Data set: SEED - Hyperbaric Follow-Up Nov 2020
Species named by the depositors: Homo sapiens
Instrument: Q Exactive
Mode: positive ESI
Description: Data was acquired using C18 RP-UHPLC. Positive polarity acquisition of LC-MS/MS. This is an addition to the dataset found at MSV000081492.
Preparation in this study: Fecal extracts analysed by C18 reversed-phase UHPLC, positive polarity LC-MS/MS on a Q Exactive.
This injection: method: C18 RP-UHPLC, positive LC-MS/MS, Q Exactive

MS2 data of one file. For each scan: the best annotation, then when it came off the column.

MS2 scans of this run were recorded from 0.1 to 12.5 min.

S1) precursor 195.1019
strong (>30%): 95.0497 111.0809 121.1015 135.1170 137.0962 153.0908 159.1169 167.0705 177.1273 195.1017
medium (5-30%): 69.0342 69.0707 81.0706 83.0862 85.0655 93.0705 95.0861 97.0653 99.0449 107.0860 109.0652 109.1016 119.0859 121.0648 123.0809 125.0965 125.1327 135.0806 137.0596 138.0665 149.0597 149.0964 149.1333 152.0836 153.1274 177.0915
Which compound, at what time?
Ion formula C11H15O3+; adduct and structure open. RT 5.63 min.
Fragment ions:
- 195.1017 precursor
- 177.0915 C11H13O2+
- 167.0705 C9H11O3+
- 153.0908 C9H13O2+
- 152.0836 C9H12O2+•
- 149.0964 C10H13O+
- 149.0597 C9H9O2+
- 137.0962 C9H13O+
- 137.0596 C8H9O2+
- 135.0806 C9H11O+
- 125.0965 C8H13O+
- 123.0809 C8H11O+
- 121.1015 C9H13+
- 121.0648 C8H9O+
- 119.0859 C9H11+
- 111.0809 C7H11O+
- 109.1016 C8H13+
- 109.0652 C7H9O+
- 107.0860 C8H11+
- 99.0449 C5H7O2+
- 97.0653 C6H9O+
- 95.0861 C7H11+
- 95.0497 C6H7O+
- 93.0705 C7H9+
- 85.0655 C5H9O+
- 83.0862 C6H11+
- 81.0706 C6H9+
- 69.0707 C5H9+
- 69.0342 C4H5O+

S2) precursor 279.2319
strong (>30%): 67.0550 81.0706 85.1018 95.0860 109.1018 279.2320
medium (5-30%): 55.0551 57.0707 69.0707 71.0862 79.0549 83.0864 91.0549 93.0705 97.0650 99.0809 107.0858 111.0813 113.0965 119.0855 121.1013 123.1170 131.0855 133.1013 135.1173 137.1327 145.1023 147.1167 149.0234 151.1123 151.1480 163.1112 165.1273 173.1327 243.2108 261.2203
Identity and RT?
Ion formula C18H31O2+; adduct and structure open. Likely class: Fatty Acyls. RT 5.51 min.
Fragment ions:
- 279.2320 precursor
- 243.2108 C18H27+
- 165.1273 C11H17O+
- 163.1112 C11H15O+
- 151.1480 C11H19+
- 151.1123 C10H15O+
- 147.1167 C11H15+
- 145.1023 C11H13+
- 137.1327 C10H17+
- 135.1173 C10H15+
- 133.1013 C10H13+
- 131.0855 C10H11+
- 123.1170 C9H15+
- 121.1013 C9H13+
- 119.0855 C9H11+
- 113.0965 C7H13O+
- 111.0813 C7H11O+
- 109.1018 C8H13+
- 107.0858 C8H11+
- 99.0809 C6H11O+
- 97.0650 C6H9O+
- 95.0860 C7H11+
- 93.0705 C7H9+
- 91.0549 C7H7+
- 85.1018 C6H13+
- 83.0864 C6H11+
- 81.0706 C6H9+
- 79.0549 C6H7+
- 71.0862 C5H11+
- 69.0707 C5H9+
- 67.0550 C5H7+
- 57.0707 C4H9+
- 55.0551 C4H7+

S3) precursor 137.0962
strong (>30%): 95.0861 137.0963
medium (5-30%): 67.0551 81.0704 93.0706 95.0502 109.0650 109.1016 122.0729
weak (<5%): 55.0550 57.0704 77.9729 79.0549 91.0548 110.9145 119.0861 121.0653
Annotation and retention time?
Ion formula C9H13O+; adduct and structure open. RT 4.82 min.
Fragment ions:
- 137.0963 precursor
- 122.0729 C8H10O+•
- 121.0653 C8H9O+
- 119.0861 C9H11+
- 109.1016 C8H13+
- 109.0650 C7H9O+
- 95.0861 C7H11+
- 95.0502 C6H7O+
- 93.0706 C7H9+
- 91.0548 C7H7+
- 81.0704 C6H9+
- 79.0549 C6H7+
- 67.0551 C5H7+
- 55.0550 C4H7+

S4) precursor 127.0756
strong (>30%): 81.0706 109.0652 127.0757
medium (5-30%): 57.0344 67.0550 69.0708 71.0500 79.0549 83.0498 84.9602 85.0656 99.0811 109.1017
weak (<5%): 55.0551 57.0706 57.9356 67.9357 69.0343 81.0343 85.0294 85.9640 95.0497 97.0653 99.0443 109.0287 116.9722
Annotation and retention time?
C7H11O2+; most likely C7H10O2 as [M+H]+. No structure assigned. RT 4.64 min.
Fragment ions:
- 127.0757 precursor
- 109.0652 C7H9O+
- 99.0811 C6H11O+
- 95.0497 C6H7O+
- 85.0656 C5H9O+
- 83.0498 C5H7O+
- 81.0706 C6H9+
- 79.0549 C6H7+
- 71.0500 C4H7O+
- 69.0708 C5H9+
- 67.0550 C5H7+
- 57.0344 C3H5O+
- 55.0551 C4H7+
Candidates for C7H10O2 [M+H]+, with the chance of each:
- 0.11 2-methylhex-2-enedial, CC(C=O)=CCCC=O
- 0.89 none of these

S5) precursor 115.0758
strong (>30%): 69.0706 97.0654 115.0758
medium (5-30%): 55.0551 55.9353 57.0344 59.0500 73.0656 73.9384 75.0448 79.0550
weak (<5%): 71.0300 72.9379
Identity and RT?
C6H11O2+; most likely C6H10O2 as [M+H]+. No structure assigned. RT 4.40 min.
Fragment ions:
- 115.0758 precursor
- 97.0654 C6H9O+
- 79.0550 C6H7+
- 75.0448 C3H7O2+
- 73.0656 C4H9O+
- 69.0706 C5H9+
- 59.0500 C3H7O+
- 57.0344 C3H5O+
- 55.0551 C4H7+
Candidates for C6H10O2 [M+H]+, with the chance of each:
- 0.19 Hexane-2,5-dione, CC(=O)CCC(C)=O
- 0.08 4-hydroxyhex-4-en-2-one, CC=C(O)CC(C)=O
- 0.04 1-prop-1-en-2-yloxypropan-2-one, C=C(C)OCC(C)=O
- 0.69 none of these

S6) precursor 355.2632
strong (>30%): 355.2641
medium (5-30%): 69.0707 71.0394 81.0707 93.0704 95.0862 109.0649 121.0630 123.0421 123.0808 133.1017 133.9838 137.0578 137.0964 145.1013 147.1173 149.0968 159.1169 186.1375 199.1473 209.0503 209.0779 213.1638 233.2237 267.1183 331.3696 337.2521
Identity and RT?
Ion formula C24H35O2+; adduct and structure open. RT 4.29 min.
Fragment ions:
- 355.2641 precursor
- 213.1638 C16H21+
- 159.1169 C12H15+
- 149.0968 C10H13O+
- 147.1173 C11H15+
- 145.1013 C11H13+
- 137.0964 C9H13O+
- 133.1017 C10H13+
- 123.0808 C8H11O+
- 109.0649 C7H9O+
- 95.0862 C7H11+
- 93.0704 C7H9+
- 81.0707 C6H9+
- 69.0707 C5H9+
Candidates, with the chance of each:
- 0.05 CCC12CCC3C4CCC(=O)C=C4C(C)CC3C1C1CC1C21CCCO1 as [M+H]+
- 0.05 Apocholic acid, CC(CCC(=O)O)C1CCC2=C3CCC4CC(O)CCC4(C)C3CC(O)C21C as [M+H-2H2O]+
- 0.04 CCC1CC2=CC(=O)CCC2C2CCC3(CC)C(CCC34C=CCO4)C12 as [M+H]+
- 0.03 CCC1CC2=CC(=O)CCC2C2CCC3(C)C(C4CC4C34CCCO4)C12 as [M+H]+
- 0.83 none of these

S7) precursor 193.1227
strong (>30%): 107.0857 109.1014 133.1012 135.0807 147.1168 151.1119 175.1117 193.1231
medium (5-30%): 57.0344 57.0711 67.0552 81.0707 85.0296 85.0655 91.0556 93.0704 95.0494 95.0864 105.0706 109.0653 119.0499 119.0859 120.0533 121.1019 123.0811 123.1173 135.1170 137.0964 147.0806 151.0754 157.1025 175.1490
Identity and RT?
Ion formula C12H17O2+; adduct and structure open. RT 4.99 min.
Fragment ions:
- 193.1231 precursor
- 175.1117 C12H15O+
- 151.1119 C10H15O+
- 151.0754 C9H11O2+
- 147.1168 C11H15+
- 147.0806 C10H11O+
- 137.0964 C9H13O+
- 135.1170 C10H15+
- 135.0807 C9H11O+
- 133.1012 C10H13+
- 123.1173 C9H15+
- 123.0811 C8H11O+
- 121.1019 C9H13+
- 119.0859 C9H11+
- 119.0499 C8H7O+
- 109.1014 C8H13+
- 109.0653 C7H9O+
- 107.0857 C8H11+
- 105.0706 C8H9+
- 95.0864 C7H11+
- 95.0494 C6H7O+
- 93.0704 C7H9+
- 85.0655 C5H9O+
- 85.0296 C4H5O2+
- 81.0707 C6H9+
- 67.0552 C5H7+
- 57.0344 C3H5O+

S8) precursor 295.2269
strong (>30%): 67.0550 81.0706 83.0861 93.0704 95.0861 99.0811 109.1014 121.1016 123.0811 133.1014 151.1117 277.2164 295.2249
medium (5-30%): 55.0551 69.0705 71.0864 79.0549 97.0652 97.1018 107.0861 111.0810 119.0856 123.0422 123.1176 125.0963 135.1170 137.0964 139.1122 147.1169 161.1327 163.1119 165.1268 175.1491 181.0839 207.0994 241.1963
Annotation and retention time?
Ion formula C18H31O3+; adduct and structure open. RT 4.39 min.
Fragment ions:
- 295.2249 precursor
- 277.2164 C18H29O2+
- 241.1963 C18H25+
- 175.1491 C13H19+
- 165.1268 C11H17O+
- 163.1119 C11H15O+
- 161.1327 C12H17+
- 151.1117 C10H15O+
- 147.1169 C11H15+
- 139.1122 C9H15O+
- 137.0964 C9H13O+
- 135.1170 C10H15+
- 133.1014 C10H13+
- 125.0963 C8H13O+
- 123.1176 C9H15+
- 123.0811 C8H11O+
- 121.1016 C9H13+
- 119.0856 C9H11+
- 111.0810 C7H11O+
- 109.1014 C8H13+
- 107.0861 C8H11+
- 99.0811 C6H11O+
- 97.1018 C7H13+
- 97.0652 C6H9O+
- 95.0861 C7H11+
- 93.0704 C7H9+
- 83.0861 C6H11+
- 81.0706 C6H9+
- 79.0549 C6H7+
- 71.0864 C5H11+
- 69.0705 C5H9+
- 67.0550 C5H7+
- 55.0551 C4H7+

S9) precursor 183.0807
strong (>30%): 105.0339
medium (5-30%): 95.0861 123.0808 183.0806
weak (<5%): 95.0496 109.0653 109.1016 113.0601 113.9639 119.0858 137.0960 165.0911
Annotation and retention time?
Ion formula C13H11O+; adduct and structure open. Likely class: Benzene and substituted derivatives. RT 5.62 min.
Fragment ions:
- 183.0806 precursor
- 105.0339 C7H5O+

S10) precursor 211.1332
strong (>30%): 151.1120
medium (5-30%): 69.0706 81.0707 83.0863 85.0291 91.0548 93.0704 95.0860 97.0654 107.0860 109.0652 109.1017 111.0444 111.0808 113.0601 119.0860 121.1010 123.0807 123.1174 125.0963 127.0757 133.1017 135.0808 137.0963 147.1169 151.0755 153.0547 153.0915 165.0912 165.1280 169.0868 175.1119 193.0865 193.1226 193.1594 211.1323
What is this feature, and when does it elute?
C12H19O3+; most likely C12H18O3 as [M+H]+. No structure assigned. RT 6.04 min.
Fragment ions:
- 211.1323 precursor
- 193.1226 C12H17O2+
- 175.1119 C12H15O+
- 169.0868 C9H13O3+
- 165.1280 C11H17O+
- 165.0912 C10H13O2+
- 153.0915 C9H13O2+
- 153.0547 C8H9O3+
- 151.1120 C10H15O+
- 151.0755 C9H11O2+
- 147.1169 C11H15+
- 137.0963 C9H13O+
- 135.0808 C9H11O+
- 133.1017 C10H13+
- 127.0757 C7H11O2+
- 125.0963 C8H13O+
- 123.1174 C9H15+
- 123.0807 C8H11O+
- 121.1010 C9H13+
- 119.0860 C9H11+
- 113.0601 C6H9O2+
- 111.0808 C7H11O+
- 111.0444 C6H7O2+
- 109.1017 C8H13+
- 109.0652 C7H9O+
- 107.0860 C8H11+
- 97.0654 C6H9O+
- 95.0860 C7H11+
- 93.0704 C7H9+
- 91.0548 C7H7+
- 85.0291 C4H5O2+
- 83.0863 C6H11+
- 81.0707 C6H9+
- 69.0706 C5H9+

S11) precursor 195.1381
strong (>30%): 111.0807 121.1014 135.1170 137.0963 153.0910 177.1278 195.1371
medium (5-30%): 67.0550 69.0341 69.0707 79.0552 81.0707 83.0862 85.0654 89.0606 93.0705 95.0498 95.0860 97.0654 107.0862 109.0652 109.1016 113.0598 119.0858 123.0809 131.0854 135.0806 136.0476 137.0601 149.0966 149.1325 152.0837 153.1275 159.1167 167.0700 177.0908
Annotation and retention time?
Ion formula C12H19O2+; adduct and structure open. RT 4.31 min.
Fragment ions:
- 195.1371 precursor
- 177.1278 C12H17O+
- 159.1167 C12H15+
- 153.1275 C10H17O+
- 153.0910 C9H13O2+
- 149.1325 C11H17+
- 149.0966 C10H13O+
- 137.0963 C9H13O+
- 137.0601 C8H9O2+
- 135.1170 C10H15+
- 135.0806 C9H11O+
- 131.0854 C10H11+
- 123.0809 C8H11O+
- 121.1014 C9H13+
- 119.0858 C9H11+
- 113.0598 C6H9O2+
- 111.0807 C7H11O+
- 109.1016 C8H13+
- 109.0652 C7H9O+
- 107.0862 C8H11+
- 97.0654 C6H9O+
- 95.0860 C7H11+
- 95.0498 C6H7O+
- 93.0705 C7H9+
- 85.0654 C5H9O+
- 83.0862 C6H11+
- 81.0707 C6H9+
- 79.0552 C6H7+
- 69.0707 C5H9+
- 69.0341 C4H5O+
- 67.0550 C5H7+

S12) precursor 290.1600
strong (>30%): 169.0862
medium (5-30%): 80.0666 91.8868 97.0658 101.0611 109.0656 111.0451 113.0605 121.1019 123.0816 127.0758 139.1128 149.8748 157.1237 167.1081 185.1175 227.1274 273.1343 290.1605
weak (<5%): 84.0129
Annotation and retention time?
C13H24NO6+; most likely C13H20O6 as [M+NH4]+. No structure assigned. RT 4.45 min.
Fragment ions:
- 290.1605 precursor
- 273.1343 C13H21O6+
- 227.1274 C12H19O4+
- 185.1175 C10H17O3+
- 169.0862 C9H13O3+
- 139.1128 C9H15O+
- 127.0758 C7H11O2+
- 123.0816 C8H11O+
- 121.1019 C9H13+
- 113.0605 C6H9O2+
- 111.0451 C6H7O2+
- 109.0656 C7H9O+
- 97.0658 C6H9O+
Candidates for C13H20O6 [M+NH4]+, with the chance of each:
- 0.05 6,8-dioxotridecanedioic acid, O=C(O)CCCCC(=O)CC(=O)CCCCC(=O)O
- 0.03 CCC1CC(=O)OC(C)CC(=O)OC(C)CC(=O)O1
- 0.03 CC(C)(CC(=O)CC(=O)CC(C)(C)C(=O)O)C(=O)O (in silico)
- 0.89 none of these

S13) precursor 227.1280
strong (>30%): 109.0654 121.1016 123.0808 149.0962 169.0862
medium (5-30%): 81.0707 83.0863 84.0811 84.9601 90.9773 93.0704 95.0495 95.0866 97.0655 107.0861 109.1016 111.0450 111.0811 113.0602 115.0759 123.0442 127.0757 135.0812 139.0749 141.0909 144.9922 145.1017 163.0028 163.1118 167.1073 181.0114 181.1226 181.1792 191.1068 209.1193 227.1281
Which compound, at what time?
C12H19O4+; most likely C12H18O4 as [M+H]+. No structure assigned. RT 4.27 min.
Fragment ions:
- 227.1281 precursor
- 191.1068 C12H15O2+
- 181.1226 C11H17O2+
- 169.0862 C9H13O3+
- 167.1073 C10H15O2+
- 163.1118 C11H15O+
- 149.0962 C10H13O+
- 145.1017 C11H13+
- 141.0909 C8H13O2+
- 139.0749 C8H11O2+
- 135.0812 C9H11O+
- 127.0757 C7H11O2+
- 123.0808 C8H11O+
- 123.0442 C7H7O2+
- 121.1016 C9H13+
- 115.0759 C6H11O2+
- 113.0602 C6H9O2+
- 111.0811 C7H11O+
- 111.0450 C6H7O2+
- 109.1016 C8H13+
- 109.0654 C7H9O+
- 107.0861 C8H11+
- 97.0655 C6H9O+
- 95.0866 C7H11+
- 95.0495 C6H7O+
- 93.0704 C7H9+
- 83.0863 C6H11+
- 81.0707 C6H9+
